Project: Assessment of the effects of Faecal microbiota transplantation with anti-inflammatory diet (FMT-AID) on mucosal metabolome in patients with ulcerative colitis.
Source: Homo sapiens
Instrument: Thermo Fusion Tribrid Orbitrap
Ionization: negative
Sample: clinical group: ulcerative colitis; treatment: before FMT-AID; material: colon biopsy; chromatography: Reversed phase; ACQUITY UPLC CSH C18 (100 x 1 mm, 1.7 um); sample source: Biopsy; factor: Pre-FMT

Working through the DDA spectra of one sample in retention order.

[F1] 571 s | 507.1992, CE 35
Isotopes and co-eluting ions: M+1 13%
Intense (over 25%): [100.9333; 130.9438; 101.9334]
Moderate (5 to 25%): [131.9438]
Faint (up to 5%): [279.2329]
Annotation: Unassigned.

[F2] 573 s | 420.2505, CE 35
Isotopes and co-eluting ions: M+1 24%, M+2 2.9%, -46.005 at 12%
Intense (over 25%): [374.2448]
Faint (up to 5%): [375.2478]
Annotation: Composition C22H34N3O5-; not identified further. (p = 0.98).
Peaks: m/z 374.2448 C21H32N3O3- loss of CH2O2

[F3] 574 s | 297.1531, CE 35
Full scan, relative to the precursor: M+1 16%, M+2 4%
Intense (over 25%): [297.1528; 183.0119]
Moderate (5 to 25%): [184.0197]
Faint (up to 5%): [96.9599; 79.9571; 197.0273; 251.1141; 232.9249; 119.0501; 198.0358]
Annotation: Composition C16H25O3S-; not identified further. Likely class: Benzene and substituted derivatives. (p = 1.00).
Peaks: m/z 297.1528 C16H25O3S- precursor; m/z 184.0197 C8H8O3S-•; m/z 183.0119 C8H7O3S-

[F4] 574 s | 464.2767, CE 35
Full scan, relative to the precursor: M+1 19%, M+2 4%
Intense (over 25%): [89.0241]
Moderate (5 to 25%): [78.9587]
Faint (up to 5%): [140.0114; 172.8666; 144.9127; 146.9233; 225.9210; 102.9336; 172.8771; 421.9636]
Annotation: Not annotated.

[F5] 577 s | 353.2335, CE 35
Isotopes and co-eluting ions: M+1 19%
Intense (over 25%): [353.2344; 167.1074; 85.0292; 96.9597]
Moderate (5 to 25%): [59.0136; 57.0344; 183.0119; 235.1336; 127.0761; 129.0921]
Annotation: Composition C20H33O5-; not identified further. (p = 0.99).
Peaks: m/z 353.2344 C20H33O5- precursor; m/z 235.1336 C14H19O3-; m/z 167.1074 C10H15O2-; m/z 129.0921 C7H13O2-; m/z 127.0761 C7H11O2-; m/z 85.0292 C4H5O2-; m/z 59.0136 C2H3O2-; m/z 57.0344 C3H5O-

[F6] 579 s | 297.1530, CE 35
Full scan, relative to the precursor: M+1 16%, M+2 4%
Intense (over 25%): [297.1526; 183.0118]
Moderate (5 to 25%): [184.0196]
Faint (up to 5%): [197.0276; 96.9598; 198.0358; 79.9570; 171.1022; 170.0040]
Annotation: Ion C16H25O3S-, likely [M-H]- of C16H26O3S; structure open. Likely class: Benzene and substituted derivatives. (p = 0.98).
Peaks: m/z 297.1526 C16H25O3S- precursor; m/z 197.0276 C9H9O3S-; m/z 184.0196 C8H8O3S-•; m/z 183.0118 C8H7O3S-
Ranked candidates for C16H26O3S [M-H]-: 4-decan-3-ylbenzenesulfonic acid, CCCCCCCC(CC)c1ccc(S(=O)(=O)O)cc1 (0.04); C10-LAS, CCCCCCC(CCC)c1ccc(S(=O)(=O)O)cc1 (0.04); 4-decan-2-ylbenzenesulfonic acid, CCCCCCCCC(C)c1ccc(S(=O)(=O)O)cc1 (0.03); other (0.89)

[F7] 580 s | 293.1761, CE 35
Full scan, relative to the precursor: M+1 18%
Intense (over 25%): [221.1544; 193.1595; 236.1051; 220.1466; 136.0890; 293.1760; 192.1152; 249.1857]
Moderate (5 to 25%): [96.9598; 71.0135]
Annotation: The ion is best explained as C17H25O4-.
Peaks: m/z 293.1760 C17H25O4- precursor; m/z 249.1857 C16H25O2- loss of CO2; m/z 236.1051 C13H16O4-•; m/z 221.1544 C14H21O2- loss of C3H4O2; m/z 220.1466 C14H20O2-•; m/z 193.1595 C13H21O-; m/z 192.1152 C12H16O2-•; m/z 136.0890 C9H12O-•; m/z 71.0135 C3H3O2-

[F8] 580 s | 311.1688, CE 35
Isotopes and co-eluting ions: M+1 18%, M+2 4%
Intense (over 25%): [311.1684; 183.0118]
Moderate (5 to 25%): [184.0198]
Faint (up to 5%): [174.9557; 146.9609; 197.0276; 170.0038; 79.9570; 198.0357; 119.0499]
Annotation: Composition C17H27O3S-; not identified further. (p = 1.00).
Peaks: m/z 311.1684 C17H27O3S- precursor; m/z 184.0198 C8H8O3S-•; m/z 183.0118 C8H7O3S-

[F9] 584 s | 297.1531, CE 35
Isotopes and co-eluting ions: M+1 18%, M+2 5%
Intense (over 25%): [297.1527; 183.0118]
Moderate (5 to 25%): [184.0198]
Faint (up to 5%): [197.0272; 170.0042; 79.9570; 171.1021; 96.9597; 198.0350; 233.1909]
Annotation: Ion C16H25O3S-, likely [M-H]- of C16H26O3S; structure open. Likely class: Benzene and substituted derivatives. (p = 0.98).
Peaks: m/z 297.1527 C16H25O3S- precursor; m/z 197.0272 C9H9O3S-; m/z 184.0198 C8H8O3S-•; m/z 183.0118 C8H7O3S-
Ranked candidates for C16H26O3S [M-H]-: 4-decan-3-ylbenzenesulfonic acid, CCCCCCCC(CC)c1ccc(S(=O)(=O)O)cc1 (0.04); C10-LAS, CCCCCCC(CCC)c1ccc(S(=O)(=O)O)cc1 (0.04); 4-decan-2-ylbenzenesulfonic acid, CCCCCCCCC(C)c1ccc(S(=O)(=O)O)cc1 (0.03); other (0.89)

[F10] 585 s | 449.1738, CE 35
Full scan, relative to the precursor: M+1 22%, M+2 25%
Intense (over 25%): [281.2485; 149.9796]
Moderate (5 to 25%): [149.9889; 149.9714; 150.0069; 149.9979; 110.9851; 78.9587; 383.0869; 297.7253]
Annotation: No confident match or formula.

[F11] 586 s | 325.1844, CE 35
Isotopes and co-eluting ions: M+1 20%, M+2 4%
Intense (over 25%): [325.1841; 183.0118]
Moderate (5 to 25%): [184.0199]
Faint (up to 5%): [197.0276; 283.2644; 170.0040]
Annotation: Composition C18H29O3S-; not identified further. (p = 1.00).
Peaks: m/z 325.1841 C18H29O3S- precursor; m/z 197.0276 C9H9O3S-; m/z 184.0199 C8H8O3S-•; m/z 183.0118 C8H7O3S-

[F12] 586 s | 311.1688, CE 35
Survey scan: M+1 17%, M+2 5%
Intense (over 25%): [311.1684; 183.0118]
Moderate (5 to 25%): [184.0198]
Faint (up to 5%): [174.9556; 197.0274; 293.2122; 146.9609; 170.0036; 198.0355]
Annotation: Composition C17H27O3S-; not identified further. (p = 1.00).
Peaks: m/z 311.1684 C17H27O3S- precursor; m/z 197.0274 C9H9O3S-; m/z 184.0198 C8H8O3S-•; m/z 183.0118 C8H7O3S-
